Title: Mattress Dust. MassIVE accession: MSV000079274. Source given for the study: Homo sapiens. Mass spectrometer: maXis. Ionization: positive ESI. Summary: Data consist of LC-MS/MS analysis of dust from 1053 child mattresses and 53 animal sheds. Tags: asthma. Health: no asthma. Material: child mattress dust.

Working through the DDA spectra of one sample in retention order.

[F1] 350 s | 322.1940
big peaks, 25-100%: m/z 160.113 [C11H14N+]; 136.077 [C8H10NO+]; 145.090
mid-size peaks, 5-25%: m/z 121.053; 161.116; 108.058; 137.081; 171.093 [C11H11N2+]; 322.192 [C20H24N3O+ precursor]; 144.082 [C10H10N+]
Call: Composition C20H24N3O+; not identified further. Confidence 1.00.

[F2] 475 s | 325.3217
big peaks, 25-100%: m/z 325.321 [C20H41N2O+ precursor]
mid-size peaks, 5-25%: m/z 281.293 [C18H37N2+]
small peaks, 0-5%: m/z 296.297 [C19H38NO+]; 282.296; 307.300
Call: Composition C20H41N2O+; not identified further. Confidence 0.99.
Chance of each structure for C20H40N2O [M+H]+: 2-(2-pentadecyl-4,5-dihydroimidazol-1-yl)ethanol, CCCCCCCCCCCCCCCC1=NCCN1CCO: 13%; none of these: 87%

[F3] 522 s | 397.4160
big peaks, 25-100%: m/z 324.327 [C21H42NO+]
mid-size peaks, 5-25%: m/z 325.330
small peaks, 0-5%: m/z 326.332; 397.415 [C25H53N2O+ precursor]
Call: Composition C25H53N2O+; not identified further. Confidence 0.97.
Chance of each structure: CC[N+](C)(C)CCCNC(=O)CCCCCCCCCCCCCCC(C)C as [M]+: 22%; ethyl-dimethyl-[3-(octadecanoylamino)propyl]azanium, CCCCCCCCCCCCCCCCCC(=O)NCCC[N+](C)(C)CC as [M]+: 9%; N-[3-(diethylamino)propyl]octadecanamide, CCCCCCCCCCCCCCCCCC(=O)NCCCN(CC)CC as [M+H]+: 6%; none of these: 63%

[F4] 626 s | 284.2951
big peaks, 25-100%: m/z 284.294 [C18H38NO+ precursor]
mid-size peaks, 5-25%: m/z 102.092 [C5H12NO+]
small peaks, 0-5%: m/z 186.186 [C11H24NO+]; 116.108 [C6H14NO+]; 228.230 [C14H30NO+]; 158.155 [C9H20NO+]; 200.202 [C12H26NO+]; 214.213; 100.076 [C5H10NO+]; 172.172
Call: C18H38NO+; most likely C18H37NO as [M+H]+. No structure assigned. Confidence 0.99.
Chance of each structure for C18H37NO [M+H]+: Dodecanamide, N-hexyl-, CCCCCCCCCCCC(=O)NCCCCCC: 24%; N,N-dimethylhexadecanamide, CCCCCCCCCCCCCCCC(=O)N(C)C: 4%; N-butyltetradecanamide, CCCCCCCCCCCCCC(=O)NCCCC: 3%; none of these: 69%
